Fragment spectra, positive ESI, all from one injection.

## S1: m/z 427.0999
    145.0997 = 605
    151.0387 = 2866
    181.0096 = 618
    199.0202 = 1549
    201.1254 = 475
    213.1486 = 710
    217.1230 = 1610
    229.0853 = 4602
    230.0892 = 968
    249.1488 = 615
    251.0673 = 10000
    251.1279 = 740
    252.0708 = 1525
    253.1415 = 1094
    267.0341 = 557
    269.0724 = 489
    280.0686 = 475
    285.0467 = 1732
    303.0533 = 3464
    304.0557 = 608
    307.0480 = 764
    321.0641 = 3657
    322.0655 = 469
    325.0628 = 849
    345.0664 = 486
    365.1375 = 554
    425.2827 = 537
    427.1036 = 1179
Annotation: C20H20NaO9+; most likely C20H20O9 as [M+Na]+. No structure assigned. Retention time: 3.9 min.
Ranked candidates for C20H20O9 [M+Na]+: COc1ccc(C(=O)c2ccccc2)c(OC2OC(C(=O)O)C(O)C(O)C2O)c1 (in silico) 0.15; other 0.85
Peak assignments: 427.1036 = precursor; 251.0673 = C14H12NaO3+; 229.0853 = C14H13O3+; 217.1230 = C14H17O2+; 151.0387 = C8H7O3+

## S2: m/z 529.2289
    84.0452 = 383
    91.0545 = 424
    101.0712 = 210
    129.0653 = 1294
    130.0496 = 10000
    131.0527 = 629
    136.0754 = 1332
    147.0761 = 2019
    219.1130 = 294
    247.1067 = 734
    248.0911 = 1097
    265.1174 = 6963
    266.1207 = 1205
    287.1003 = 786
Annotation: Composition C26H33N4O8+; not identified further. Likely class: Carboxylic acids and derivatives. Retention time: 1.7 min.
Peak assignments: 265.1174 = C13H17N2O4+; 248.0911 = C13H14NO4+; 247.1067 = C13H15N2O3+; 147.0761 = C5H11N2O3+; 136.0754 = C8H10NO+; 130.0496 = C5H8NO3+; 129.0653 = C5H9N2O2+; 91.0545 = C7H7+

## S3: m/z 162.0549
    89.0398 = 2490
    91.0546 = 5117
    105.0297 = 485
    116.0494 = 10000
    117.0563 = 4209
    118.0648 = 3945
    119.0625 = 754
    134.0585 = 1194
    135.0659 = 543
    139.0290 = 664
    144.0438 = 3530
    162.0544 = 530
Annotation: Level 2: Indole-3-carboxylic acid | C9H7NO2 | [M+H]+ | c12ccccc1c(C(=O)O)c[nH]2. Class: Organoheterocyclic compounds > Indoles and derivatives. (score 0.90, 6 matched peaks). Retention time: 2.6 min.
Peak assignments: 162.0544 = precursor; 144.0438 = C9H6NO+; 118.0648 = C8H8N+; 117.0563 = C8H7N+•; 116.0494 = C8H6N+; 91.0546 = C7H7+

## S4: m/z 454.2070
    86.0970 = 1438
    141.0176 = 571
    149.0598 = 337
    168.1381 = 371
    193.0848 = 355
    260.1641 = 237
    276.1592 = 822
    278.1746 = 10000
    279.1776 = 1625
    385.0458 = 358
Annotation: C22H32NO9+; most likely C22H31NO9 as [M+H]+. No structure assigned. Likely class: Organooxygen compounds. Retention time: 3.8 min.
Ranked candidates for C22H31NO9 [M+H]+: O=C(O)C1OC(Oc2cc(CCCCC(=O)N3CCCCC3)ccc2O)C(O)C(O)C1O (in silico) 0.12; O=C(O)C1OC(Oc2ccc(CCCCC(=O)N3CCCCC3)cc2O)C(O)C(O)C1O (in silico) 0.10; other 0.78
Peak assignments: 278.1746 = C16H24NO3+; 276.1592 = C16H22NO3+; 141.0176 = C6H5O4+; 86.0970 = C5H12N+

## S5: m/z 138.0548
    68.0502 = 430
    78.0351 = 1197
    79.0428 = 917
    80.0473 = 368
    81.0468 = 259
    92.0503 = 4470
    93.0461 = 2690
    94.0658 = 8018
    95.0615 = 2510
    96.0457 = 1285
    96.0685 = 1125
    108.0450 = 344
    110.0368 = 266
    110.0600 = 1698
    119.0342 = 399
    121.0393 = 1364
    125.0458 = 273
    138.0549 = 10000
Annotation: Composition C7H8NO2+; not identified further. Likely class: Pyridines and derivatives. Retention time: 0.3 min.
Peak assignments: 138.0549 = precursor; 110.0600 = C6H8NO+; 108.0450 = C6H6NO+; 94.0658 = C6H8N+; 92.0503 = C6H6N+; 68.0502 = C4H6N+

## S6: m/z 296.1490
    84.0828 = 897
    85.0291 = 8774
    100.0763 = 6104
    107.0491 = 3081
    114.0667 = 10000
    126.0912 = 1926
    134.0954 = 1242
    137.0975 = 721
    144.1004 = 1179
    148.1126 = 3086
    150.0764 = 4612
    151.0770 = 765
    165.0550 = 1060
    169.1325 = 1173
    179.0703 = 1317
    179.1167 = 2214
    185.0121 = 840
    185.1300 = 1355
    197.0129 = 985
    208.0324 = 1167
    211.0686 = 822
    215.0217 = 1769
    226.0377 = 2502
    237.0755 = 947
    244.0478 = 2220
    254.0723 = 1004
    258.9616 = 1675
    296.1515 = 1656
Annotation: Composition C15H22NO5+; not identified further. Retention time: 0.7 min.
Peak assignments: 296.1515 = precursor; 237.0755 = C12H13O5+; 179.0703 = C10H11O3+; 165.0550 = C9H9O3+; 150.0764 = C5H12NO4+; 148.1126 = C10H14N+; 134.0954 = C9H12N+; 126.0912 = C7H12NO+; 107.0491 = C7H7O+; 100.0763 = C5H10NO+; 85.0291 = C4H5O2+

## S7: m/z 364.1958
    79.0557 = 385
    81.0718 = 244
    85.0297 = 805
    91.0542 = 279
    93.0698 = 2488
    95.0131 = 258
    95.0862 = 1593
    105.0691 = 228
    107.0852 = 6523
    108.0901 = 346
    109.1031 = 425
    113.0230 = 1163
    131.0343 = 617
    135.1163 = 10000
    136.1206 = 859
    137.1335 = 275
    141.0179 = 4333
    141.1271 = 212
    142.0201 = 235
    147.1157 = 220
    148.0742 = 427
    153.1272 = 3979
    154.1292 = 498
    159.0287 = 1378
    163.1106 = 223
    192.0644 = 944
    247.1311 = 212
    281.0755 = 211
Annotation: C16H30NO8+; most likely C16H26O8 as [M+NH4]+. No structure assigned. Likely class: Organooxygen compounds. Retention time: 3.5 min.
Peak assignments: 159.0287 = C6H7O5+; 153.1272 = C10H17O+; 141.0179 = C6H5O4+; 135.1163 = C10H15+; 131.0343 = C5H7O4+; 113.0230 = C5H5O3+; 107.0852 = C8H11+; 95.0862 = C7H11+; 93.0698 = C7H9+

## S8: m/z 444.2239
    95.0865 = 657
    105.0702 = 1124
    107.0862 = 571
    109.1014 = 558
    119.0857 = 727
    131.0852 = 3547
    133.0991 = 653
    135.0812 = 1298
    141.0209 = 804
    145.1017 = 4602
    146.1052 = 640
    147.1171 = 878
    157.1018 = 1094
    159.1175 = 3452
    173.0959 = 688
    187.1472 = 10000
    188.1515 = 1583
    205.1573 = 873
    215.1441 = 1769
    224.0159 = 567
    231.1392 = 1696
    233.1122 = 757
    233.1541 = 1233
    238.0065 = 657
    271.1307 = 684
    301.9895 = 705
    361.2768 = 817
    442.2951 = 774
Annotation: C21H34NO9+; most likely C21H30O9 as [M+NH4]+. No structure assigned. Retention time: 4.0 min.
Peak assignments: 233.1541 = C15H21O2+; 187.1472 = C14H19+; 173.0959 = C12H13O+; 159.1175 = C12H15+; 157.1018 = C12H13+; 147.1171 = C11H15+; 145.1017 = C11H13+; 135.0812 = C9H11O+; 131.0852 = C10H11+; 119.0857 = C9H11+; 109.1014 = C8H13+; 107.0862 = C8H11+; 105.0702 = C8H9+

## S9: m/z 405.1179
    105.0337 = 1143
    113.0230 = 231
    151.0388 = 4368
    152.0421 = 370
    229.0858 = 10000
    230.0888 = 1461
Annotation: C20H21O9+; most likely C20H20O9 as [M+H]+. No structure assigned. Retention time: 3.9 min.
Ranked candidates for C20H20O9 [M+H]+: COc1ccc(C(=O)c2ccccc2)c(OC2OC(C(=O)O)C(O)C(O)C2O)c1 (in silico) 0.20; other 0.80
Peak assignments: 229.0858 = C14H13O3+; 151.0388 = C8H7O3+; 105.0337 = C7H5O+

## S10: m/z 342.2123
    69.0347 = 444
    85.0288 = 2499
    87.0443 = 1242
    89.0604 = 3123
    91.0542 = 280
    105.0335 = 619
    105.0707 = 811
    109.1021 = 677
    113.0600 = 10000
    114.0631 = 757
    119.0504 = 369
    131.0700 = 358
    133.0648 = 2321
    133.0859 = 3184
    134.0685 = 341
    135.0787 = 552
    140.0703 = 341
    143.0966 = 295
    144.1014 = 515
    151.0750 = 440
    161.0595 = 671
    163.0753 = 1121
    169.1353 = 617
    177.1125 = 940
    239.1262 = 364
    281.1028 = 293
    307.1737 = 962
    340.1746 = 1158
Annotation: C14H32NO8+; most likely C14H28O8 as [M+NH4]+. No structure assigned. Retention time: 2.8 min.
Peak assignments: 177.1125 = C8H17O4+; 163.0753 = C10H11O2+; 161.0595 = C10H9O2+; 151.0750 = C9H11O2+; 133.0859 = C6H13O3+; 133.0648 = C9H9O+; 113.0600 = C6H9O2+; 109.1021 = C8H13+; 105.0707 = C8H9+; 105.0335 = C7H5O+; 89.0604 = C4H9O2+; 87.0443 = C4H7O2+; 85.0288 = C4H5O2+

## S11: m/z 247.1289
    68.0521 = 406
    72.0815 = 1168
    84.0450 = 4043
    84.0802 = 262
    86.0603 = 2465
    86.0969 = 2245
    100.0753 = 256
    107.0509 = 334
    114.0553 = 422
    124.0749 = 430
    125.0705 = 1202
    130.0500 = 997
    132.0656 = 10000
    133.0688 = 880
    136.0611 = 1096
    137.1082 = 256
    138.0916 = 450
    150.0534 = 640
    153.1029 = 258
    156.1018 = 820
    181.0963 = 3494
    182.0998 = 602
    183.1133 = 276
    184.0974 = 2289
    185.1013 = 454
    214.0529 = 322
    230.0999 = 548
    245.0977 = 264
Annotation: C10H19N2O5+; most likely C10H18N2O5 as [M+H]+. No structure assigned. Likely class: Carboxylic acids and derivatives. Retention time: 0.5 min.
Ranked candidates for C10H18N2O5 [M+H]+: gamma-glutamylvaline, CC(C)C(NC(=O)CCC(N)C(=O)O)C(=O)O 0.23; 2-amino-5-[[(1S)-1-carboxybutyl]amino]-5-oxopentanoic acid, CCCC(NC(=O)CCC(N)C(=O)O)C(=O)O 0.04; other 0.73
Peak assignments: 184.0974 = C9H14NO3+; 181.0963 = C9H13N2O2+; 156.1018 = C8H14NO2+; 138.0916 = C8H12NO+; 136.0611 = C4H10NO4+; 132.0656 = C5H10NO3+; 130.0500 = C5H8NO3+; 125.0705 = C6H9N2O+; 124.0749 = C7H10NO+; 114.0553 = C5H8NO2+; 86.0969 = C5H12N+; 86.0603 = C4H8NO+; 84.0450 = C4H6NO+; 72.0815 = C4H10N+

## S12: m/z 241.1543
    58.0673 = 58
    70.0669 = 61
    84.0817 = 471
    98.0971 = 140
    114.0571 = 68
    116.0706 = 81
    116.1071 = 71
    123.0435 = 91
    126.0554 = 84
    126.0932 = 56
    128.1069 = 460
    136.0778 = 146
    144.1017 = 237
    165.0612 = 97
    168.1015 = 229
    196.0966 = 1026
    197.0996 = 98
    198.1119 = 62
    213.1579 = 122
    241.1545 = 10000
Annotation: Composition C12H21N2O3+; not identified further. Retention time: 0.4 min.
Peak assignments: 241.1545 = precursor; 198.1119 = C10H16NO3+; 196.0966 = C10H14NO3+; 168.1015 = C9H14NO2+; 144.1017 = C7H14NO2+; 128.1069 = C7H14NO+; 126.0554 = C6H8NO2+; 123.0435 = C7H7O2+; 116.1071 = C6H14NO+; 116.0706 = C5H10NO2+; 98.0971 = C6H12N+; 84.0817 = C5H10N+

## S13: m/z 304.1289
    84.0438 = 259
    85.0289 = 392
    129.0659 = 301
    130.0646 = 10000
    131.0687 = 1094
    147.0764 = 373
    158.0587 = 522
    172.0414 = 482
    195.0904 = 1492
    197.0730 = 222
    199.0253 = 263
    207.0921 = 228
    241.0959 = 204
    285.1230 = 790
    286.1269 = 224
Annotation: C15H18N3O4+; most likely C15H17N3O4 as [M+H]+. No structure assigned. Likely class: Carboxylic acids and derivatives. Retention time: 2.4 min.
Ranked candidates for C15H17N3O4 [M+H]+: indol-3-ylacetylglutamine, NC(=O)CCC(NC(=O)Cc1c[nH]c2ccccc12)C(=O)O 0.20; NC(=O)C(CCC(=O)O)NC(=O)Cc1c[nH]c2ccccc12 (in silico) 0.03; other 0.77
Peak assignments: 130.0646 = C9H8N+

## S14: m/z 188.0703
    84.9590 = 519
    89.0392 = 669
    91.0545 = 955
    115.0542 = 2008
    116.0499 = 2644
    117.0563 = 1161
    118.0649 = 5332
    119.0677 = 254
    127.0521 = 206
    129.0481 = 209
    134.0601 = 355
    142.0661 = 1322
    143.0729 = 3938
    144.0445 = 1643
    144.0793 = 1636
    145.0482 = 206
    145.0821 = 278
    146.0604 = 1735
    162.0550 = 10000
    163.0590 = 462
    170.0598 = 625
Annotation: Composition C11H10NO2+; not identified further. Retention time: 1.1 min.
Peak assignments: 170.0598 = C11H8NO+; 162.0550 = C9H8NO2+; 146.0604 = C9H8NO+; 144.0445 = C9H6NO+; 143.0729 = C10H9N+•; 142.0661 = C10H8N+; 118.0649 = C8H8N+; 116.0499 = C8H6N+; 115.0542 = C9H7+; 91.0545 = C7H7+; 89.0392 = C7H5+

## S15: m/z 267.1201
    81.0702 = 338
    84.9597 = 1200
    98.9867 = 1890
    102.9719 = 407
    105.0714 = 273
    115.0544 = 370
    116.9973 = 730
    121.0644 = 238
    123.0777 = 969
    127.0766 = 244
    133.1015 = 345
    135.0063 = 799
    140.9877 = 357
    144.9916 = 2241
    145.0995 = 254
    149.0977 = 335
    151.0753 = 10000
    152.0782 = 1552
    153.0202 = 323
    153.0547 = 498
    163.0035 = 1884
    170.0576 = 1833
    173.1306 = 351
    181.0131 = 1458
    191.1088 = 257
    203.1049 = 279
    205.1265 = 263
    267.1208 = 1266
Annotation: C12H20NaO5+; most likely C12H20O5 as [M+Na]+. No structure assigned. Another ion of the same compound would help confirm this. Retention time: 3.7 min.
Peak assignments: 267.1208 = precursor; 170.0576 = C8H10O4+•; 153.0547 = C8H9O3+; 151.0753 = C9H11O2+; 123.0777 = C6H12NaO+

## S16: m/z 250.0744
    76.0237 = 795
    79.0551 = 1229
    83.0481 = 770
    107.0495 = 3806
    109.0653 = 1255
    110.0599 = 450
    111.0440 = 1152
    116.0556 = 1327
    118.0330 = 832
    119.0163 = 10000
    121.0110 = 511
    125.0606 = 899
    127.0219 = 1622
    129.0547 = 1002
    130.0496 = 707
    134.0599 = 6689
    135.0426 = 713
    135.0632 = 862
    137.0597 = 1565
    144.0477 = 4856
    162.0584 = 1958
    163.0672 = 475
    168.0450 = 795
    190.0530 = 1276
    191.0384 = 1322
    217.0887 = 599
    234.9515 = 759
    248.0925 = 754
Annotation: C9H16NO5S+; most likely C9H15NO5S as [M+H]+. No structure assigned. Likely class: Carboxylic acids and derivatives. Retention time: 0.9 min.
Ranked candidates for C9H15NO5S [M+H]+: CC(=O)NC(CSCC(C)C(=O)O)C(=O)O 0.12; 2-(2-acetamido-2-carboxyethyl)sulfanylbutanoic acid, CCC(SCC(NC(C)=O)C(=O)O)C(=O)O 0.08; CC(=O)NC(CSCCCC(=O)O)C(=O)O (in silico) 0.03; other 0.77
Peak assignments: 190.0530 = C7H12NO3S+; 162.0584 = C6H12NO2S+; 144.0477 = C6H10NOS+; 137.0597 = C8H9O2+; 134.0599 = C8H8NO+; 130.0496 = C5H8NO3+; 129.0547 = C6H9O3+; 127.0219 = C6H7OS+; 125.0606 = C7H9O2+; 121.0110 = C7H5S+; 119.0163 = C4H7O2S+; 118.0330 = C4H8NOS+; 111.0440 = C6H7O2+; 110.0599 = C6H8NO+; 109.0653 = C7H9O+; 107.0495 = C7H7O+; 79.0551 = C6H7+

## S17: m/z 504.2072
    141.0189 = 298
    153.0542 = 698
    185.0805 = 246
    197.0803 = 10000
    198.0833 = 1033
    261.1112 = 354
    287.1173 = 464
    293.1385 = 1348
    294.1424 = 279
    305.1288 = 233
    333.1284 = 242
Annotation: C22H34NO12+; most likely C22H30O12 as [M+NH4]+. No structure assigned. Retention time: 3.6 min.
Peak assignments: 293.1385 = C16H21O5+; 197.0803 = C10H13O4+; 153.0542 = C8H9O3+

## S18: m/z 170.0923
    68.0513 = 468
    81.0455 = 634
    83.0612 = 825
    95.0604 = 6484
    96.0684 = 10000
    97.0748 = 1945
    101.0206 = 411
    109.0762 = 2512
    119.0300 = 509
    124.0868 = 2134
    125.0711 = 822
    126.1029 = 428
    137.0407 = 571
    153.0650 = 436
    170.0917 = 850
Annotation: Level 2: 3-methylhistidine | C7H11N3O2 | [M+H]+ | Cn1cncc1CC(N)C(=O)O Could also be 1-Methyl-L-histidine (Cn1cnc(CC(N)C(=O)O)c1). (Organic acids and derivatives > Carboxylic acids and derivatives). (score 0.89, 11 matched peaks). Retention time: 0.2 min.
Peak assignments: 170.0917 = precursor; 153.0650 = C7H9N2O2+; 126.1029 = C6H12N3+; 125.0711 = C6H9N2O+; 109.0762 = C6H9N2+; 95.0604 = C5H7N2+; 83.0612 = C4H7N2+; 81.0455 = C4H5N2+

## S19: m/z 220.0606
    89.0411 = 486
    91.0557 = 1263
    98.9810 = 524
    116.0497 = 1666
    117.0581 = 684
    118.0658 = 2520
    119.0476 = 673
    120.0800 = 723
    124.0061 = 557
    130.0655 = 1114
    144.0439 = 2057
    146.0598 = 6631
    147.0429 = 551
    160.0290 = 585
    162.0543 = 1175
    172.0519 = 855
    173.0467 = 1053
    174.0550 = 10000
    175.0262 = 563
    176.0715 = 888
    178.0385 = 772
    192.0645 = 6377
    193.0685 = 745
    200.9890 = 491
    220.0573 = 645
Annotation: C11H10NO4+; most likely C11H9NO4 as [M+H]+. No structure assigned. Retention time: 2.5 min.
Ranked candidates for C11H9NO4 [M+H]+: 4-hydroxy-8-methoxyquinoline-2-carboxylic acid, COc1cccc2c(O)cc(C(=O)O)nc12 0.40; 2-(8-hydroxy-4-oxo-1H-quinolin-2-yl)acetic acid, O=C(O)Cc1cc(=O)c2cccc(O)c2[nH]1 0.04; other 0.56
Peak assignments: 192.0645 = C10H10NO3+; 176.0715 = C10H10NO2+; 174.0550 = C10H8NO2+; 173.0467 = C10H7NO2+•; 162.0543 = C9H8NO2+; 146.0598 = C9H8NO+; 144.0439 = C9H6NO+; 130.0655 = C9H8N+; 120.0800 = C8H10N+; 118.0658 = C8H8N+; 116.0497 = C8H6N+

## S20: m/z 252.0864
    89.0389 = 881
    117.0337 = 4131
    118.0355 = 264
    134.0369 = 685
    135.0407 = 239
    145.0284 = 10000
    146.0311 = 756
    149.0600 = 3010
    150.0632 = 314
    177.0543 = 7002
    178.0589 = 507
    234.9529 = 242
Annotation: Composition C12H14NO5+; not identified further. Retention time: 2.7 min.
Peak assignments: 177.0543 = C10H9O3+; 149.0600 = C9H9O2+; 145.0284 = C9H5O2+; 117.0337 = C8H5O+; 89.0389 = C7H5+

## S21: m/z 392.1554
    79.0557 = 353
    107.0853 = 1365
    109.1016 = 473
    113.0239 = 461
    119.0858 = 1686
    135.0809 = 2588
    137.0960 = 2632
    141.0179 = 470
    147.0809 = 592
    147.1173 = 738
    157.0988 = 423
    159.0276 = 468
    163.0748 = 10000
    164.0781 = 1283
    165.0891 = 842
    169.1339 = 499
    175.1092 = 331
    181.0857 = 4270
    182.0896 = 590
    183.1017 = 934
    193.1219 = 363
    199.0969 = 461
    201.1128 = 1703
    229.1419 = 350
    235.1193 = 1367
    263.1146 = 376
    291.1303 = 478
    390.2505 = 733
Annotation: C16H26NO10+; most likely C16H22O10 as [M+NH4]+. No structure assigned. Retention time: 3.2 min.
Peak assignments: 235.1193 = C13H17NO3+•; 201.1128 = C10H17O4+; 199.0969 = C10H15O4+; 183.1017 = C10H15O3+; 181.0857 = C10H13O3+; 163.0748 = C10H11O2+; 147.1173 = C11H15+; 147.0809 = C10H11O+; 141.0179 = C6H5O4+; 137.0960 = C9H13O+; 135.0809 = C9H11O+; 119.0858 = C9H11+; 113.0239 = C5H5O3+; 109.1016 = C8H13+; 107.0853 = C8H11+

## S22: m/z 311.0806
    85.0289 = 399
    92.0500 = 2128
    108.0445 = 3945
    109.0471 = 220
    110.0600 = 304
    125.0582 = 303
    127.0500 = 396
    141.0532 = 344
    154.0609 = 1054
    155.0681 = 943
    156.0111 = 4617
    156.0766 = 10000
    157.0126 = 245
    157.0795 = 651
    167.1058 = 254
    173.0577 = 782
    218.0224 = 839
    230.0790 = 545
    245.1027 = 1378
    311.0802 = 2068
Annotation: Composition C12H15N4O4S+; not identified further. Likely class: Benzene and substituted derivatives. Retention time: 3.8 min.
Peak assignments: 311.0802 = precursor; 245.1027 = C12H13N4O2+; 218.0224 = C6H8N3O4S+; 156.0766 = C6H10N3O2+; 156.0111 = C6H6NO2S+; 154.0609 = C6H8N3O2+; 108.0445 = C6H6NO+; 92.0500 = C6H6N+

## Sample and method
Organism or sample type: Homo sapiens
Instrument: impact
Material: Urine
Clinical group: non-type 1 diabetes
Method: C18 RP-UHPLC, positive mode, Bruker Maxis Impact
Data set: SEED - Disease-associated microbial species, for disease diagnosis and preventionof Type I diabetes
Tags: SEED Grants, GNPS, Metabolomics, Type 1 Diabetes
